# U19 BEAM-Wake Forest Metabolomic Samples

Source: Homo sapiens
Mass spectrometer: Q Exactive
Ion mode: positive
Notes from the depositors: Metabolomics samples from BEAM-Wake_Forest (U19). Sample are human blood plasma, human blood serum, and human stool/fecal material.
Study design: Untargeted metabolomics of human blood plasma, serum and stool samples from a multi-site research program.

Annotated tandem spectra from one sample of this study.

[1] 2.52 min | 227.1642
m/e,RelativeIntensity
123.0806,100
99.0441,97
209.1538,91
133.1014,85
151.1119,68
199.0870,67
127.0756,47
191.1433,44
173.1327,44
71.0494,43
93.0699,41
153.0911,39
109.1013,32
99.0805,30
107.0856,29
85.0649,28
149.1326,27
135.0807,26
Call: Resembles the [M+H]+ spectrum of 7-methylidene-10-oxo-4-propan-2-ylundec-5-enoic acid (C=C(C=CC(CCC(=O)O)C(C)C)CCC(C)=O, m/z 253.1798); the precursor differs by -C2H2. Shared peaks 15, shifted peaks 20. That gives C13H22O3 ([M+H]+). The scaffold is a hypothesis.
Annotated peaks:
71.0494 = C4H7O+
85.0649 = C5H9O+
93.0699 = C7H9+
99.0441 = C5H7O2+
107.0856 = C8H11+
109.1013 = C8H13+
123.0806 = C8H11O+
127.0756 = C7H11O2+
133.1014 = C10H13+
149.1326 = C11H17+
151.1119 = C10H15O+
153.0911 = C9H13O2+
173.1327 = C13H17+
191.1433 = C13H19O+
209.1538 = C13H21O2+

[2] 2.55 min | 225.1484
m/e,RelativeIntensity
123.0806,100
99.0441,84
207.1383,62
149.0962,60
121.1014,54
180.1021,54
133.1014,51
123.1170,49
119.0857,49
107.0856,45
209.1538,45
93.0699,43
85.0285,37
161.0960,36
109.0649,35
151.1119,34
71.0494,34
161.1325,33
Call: Composition C13H21O3+; not identified further. Confidence 1.00.
Annotated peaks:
71.0494 = C4H7O+
85.0285 = C4H5O2+
93.0699 = C7H9+
99.0441 = C5H7O2+
107.0856 = C8H11+
109.0649 = C7H9O+
119.0857 = C9H11+
121.1014 = C9H13+
123.0806 = C8H11O+
123.1170 = C9H15+
133.1014 = C10H13+
149.0962 = C10H13O+
151.1119 = C10H15O+
161.0960 = C11H13O+
161.1325 = C12H17+
207.1383 = C13H19O2+

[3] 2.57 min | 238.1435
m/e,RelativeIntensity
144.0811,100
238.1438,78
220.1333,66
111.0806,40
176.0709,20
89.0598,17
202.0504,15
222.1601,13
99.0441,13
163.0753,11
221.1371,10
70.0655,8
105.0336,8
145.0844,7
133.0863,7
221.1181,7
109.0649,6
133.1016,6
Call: Best ion formula, uncertain: C13H20NO3+. Confidence 0.86.
Annotated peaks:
70.0655 = C4H8N+
99.0441 = C5H7O2+
105.0336 = C7H5O+
109.0649 = C7H9O+
111.0806 = C7H11O+
133.1016 = C10H13+
144.0811 = C10H10N+
163.0753 = C10H11O2+
176.0709 = C10H10NO2+
220.1333 = C13H18NO2+
221.1181 = C13H17O3+
238.1438 = precursor

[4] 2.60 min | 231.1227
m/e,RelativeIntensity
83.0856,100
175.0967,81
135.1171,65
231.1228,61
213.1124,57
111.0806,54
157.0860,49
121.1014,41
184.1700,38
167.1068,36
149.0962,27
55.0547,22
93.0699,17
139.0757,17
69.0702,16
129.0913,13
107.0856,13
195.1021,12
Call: Likely formula C11H18O5 ([M+H]+, ion C11H19O5+). Confidence 0.87.
Possible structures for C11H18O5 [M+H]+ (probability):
8-(oxiran-2-ylmethoxy)-8-oxooctanoic acid, O=C(O)CCCCCCC(=O)OCC1CO1, p=20%
not listed, p=80%
Annotated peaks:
55.0547 = C4H7+
69.0702 = C5H9+
83.0856 = C6H11+
93.0699 = C7H9+
107.0856 = C8H11+
111.0806 = C7H11O+
121.1014 = C9H13+
129.0913 = C7H13O2+
135.1171 = C10H15+
139.0757 = C8H11O2+
149.0962 = C10H13O+
157.0860 = C8H13O3+
167.1068 = C10H15O2+
175.0967 = C8H15O4+
195.1021 = C11H15O3+
213.1124 = C11H17O4+
231.1228 = precursor

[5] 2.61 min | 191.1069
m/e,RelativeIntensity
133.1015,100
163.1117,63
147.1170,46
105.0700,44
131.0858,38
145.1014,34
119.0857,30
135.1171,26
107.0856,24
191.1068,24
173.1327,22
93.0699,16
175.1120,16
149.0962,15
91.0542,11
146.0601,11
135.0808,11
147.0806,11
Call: Composition C12H15O2+; not identified further. Confidence 1.00.
Annotated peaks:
91.0542 = C7H7+
93.0699 = C7H9+
105.0700 = C8H9+
107.0856 = C8H11+
119.0857 = C9H11+
131.0858 = C10H11+
133.1015 = C10H13+
135.0808 = C9H11O+
135.1171 = C10H15+
145.1014 = C11H13+
147.0806 = C10H11O+
147.1170 = C11H15+
149.0962 = C10H13O+
163.1117 = C11H15O+
191.1068 = precursor

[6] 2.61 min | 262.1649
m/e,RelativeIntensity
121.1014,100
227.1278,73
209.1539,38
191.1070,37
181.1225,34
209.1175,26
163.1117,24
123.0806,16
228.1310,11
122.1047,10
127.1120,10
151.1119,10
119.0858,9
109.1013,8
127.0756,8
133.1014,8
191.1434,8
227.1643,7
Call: Likely formula C12H20O5 ([M+NH4]+, ion C12H24NO5+). Confidence 0.99.
Annotated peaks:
109.1013 = C8H13+
119.0858 = C9H11+
121.1014 = C9H13+
123.0806 = C8H11O+
127.0756 = C7H11O2+
127.1120 = C8H15O+
133.1014 = C10H13+
151.1119 = C10H15O+
163.1117 = C11H15O+
181.1225 = C11H17O2+
191.1070 = C12H15O2+
209.1175 = C12H17O3+
227.1278 = C12H19O4+

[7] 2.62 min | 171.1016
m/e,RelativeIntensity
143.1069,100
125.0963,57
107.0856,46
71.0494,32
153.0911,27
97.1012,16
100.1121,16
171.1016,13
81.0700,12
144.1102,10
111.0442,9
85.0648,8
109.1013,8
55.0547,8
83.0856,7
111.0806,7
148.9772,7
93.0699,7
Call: Composition C9H15O3+; not identified further. Confidence 1.00.
Annotated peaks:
55.0547 = C4H7+
71.0494 = C4H7O+
81.0700 = C6H9+
83.0856 = C6H11+
85.0648 = C5H9O+
93.0699 = C7H9+
97.1012 = C7H13+
107.0856 = C8H11+
109.1013 = C8H13+
111.0442 = C6H7O2+
111.0806 = C7H11O+
125.0963 = C8H13O+
143.1069 = C8H15O2+
153.0911 = C9H13O2+
171.1016 = precursor

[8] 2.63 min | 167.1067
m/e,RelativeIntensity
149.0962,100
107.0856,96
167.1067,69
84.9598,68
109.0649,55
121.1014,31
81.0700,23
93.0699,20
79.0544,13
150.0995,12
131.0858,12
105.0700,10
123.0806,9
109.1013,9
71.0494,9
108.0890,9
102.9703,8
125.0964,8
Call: Composition C10H15O2+; not identified further. Confidence 1.00.
Annotated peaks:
71.0494 = C4H7O+
79.0544 = C6H7+
81.0700 = C6H9+
93.0699 = C7H9+
105.0700 = C8H9+
107.0856 = C8H11+
109.0649 = C7H9O+
109.1013 = C8H13+
121.1014 = C9H13+
123.0806 = C8H11O+
125.0964 = C8H13O+
131.0858 = C10H11+
149.0962 = C10H13O+
167.1067 = precursor

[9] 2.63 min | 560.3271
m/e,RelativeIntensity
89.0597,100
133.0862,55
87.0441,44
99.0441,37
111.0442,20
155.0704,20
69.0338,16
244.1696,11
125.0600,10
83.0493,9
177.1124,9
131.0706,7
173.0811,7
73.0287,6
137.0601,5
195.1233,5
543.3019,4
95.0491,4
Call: Likely formula C24H46O13 ([M+NH4]+, ion C24H50NO13+). Confidence 0.98.
Annotated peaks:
69.0338 = C4H5O+
73.0287 = C3H5O2+
83.0493 = C5H7O+
87.0441 = C4H7O2+
89.0597 = C4H9O2+
95.0491 = C6H7O+
99.0441 = C5H7O2+
111.0442 = C6H7O2+
125.0600 = C7H9O2+
131.0706 = C6H11O3+
133.0862 = C6H13O3+
137.0601 = C8H9O2+
155.0704 = C8H11O3+
173.0811 = C8H13O4+
177.1124 = C8H17O4+
195.1233 = C8H19O5+
244.1696 = C16H22NO+
543.3019 = C24H47O13+

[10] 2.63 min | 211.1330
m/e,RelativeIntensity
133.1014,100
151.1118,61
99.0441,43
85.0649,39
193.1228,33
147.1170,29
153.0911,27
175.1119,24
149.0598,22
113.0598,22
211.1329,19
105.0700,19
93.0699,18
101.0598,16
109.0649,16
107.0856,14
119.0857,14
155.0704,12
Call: Composition C12H19O3+; not identified further. Confidence 1.00.
Annotated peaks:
85.0649 = C5H9O+
93.0699 = C7H9+
99.0441 = C5H7O2+
101.0598 = C5H9O2+
105.0700 = C8H9+
107.0856 = C8H11+
109.0649 = C7H9O+
113.0598 = C6H9O2+
119.0857 = C9H11+
133.1014 = C10H13+
147.1170 = C11H15+
149.0598 = C9H9O2+
151.1118 = C10H15O+
153.0911 = C9H13O2+
155.0704 = C8H11O3+
175.1119 = C12H15O+
193.1228 = C12H17O2+
211.1329 = precursor

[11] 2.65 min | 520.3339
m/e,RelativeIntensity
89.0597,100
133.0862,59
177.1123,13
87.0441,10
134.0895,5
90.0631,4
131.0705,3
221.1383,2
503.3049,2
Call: [M+NH4]+, C22H46O12, OCCOCCOCCOCCOCCOCCOCCOCCOCCOCCOCCO, undecaethylene glycol [level 2].
Annotated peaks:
87.0441 = C4H7O2+
89.0597 = C4H9O2+ from *CCOCCO
131.0705 = C6H11O3+
133.0862 = C6H13O3+ from *CCOCCOCCO
177.1123 = C8H17O4+ from *CCOCCOCCOCCO
221.1383 = C10H21O5+ from *CCOCCOCCOCCOCCO

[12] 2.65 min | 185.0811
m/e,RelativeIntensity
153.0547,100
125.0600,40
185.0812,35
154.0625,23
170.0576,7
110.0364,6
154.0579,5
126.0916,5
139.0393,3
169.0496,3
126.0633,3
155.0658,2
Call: Likely formula C9H12O4 ([M+H]+, ion C9H13O4+). Confidence 0.97.
Possible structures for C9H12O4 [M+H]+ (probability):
3,4,5-Trimethoxyphenol, COc1cc(O)cc(OC)c1OC, p=28%
2,4,5-trimethoxyphenol, COc1cc(OC)c(OC)cc1O, p=14%
2,4,6-Trimethoxyphenol, COc1cc(OC)c(O)c(OC)c1, p=3%
not listed, p=55%
Annotated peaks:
125.0600 = C7H9O2+
153.0547 = C8H9O3+
154.0625 = C8H10O3+•
185.0812 = precursor
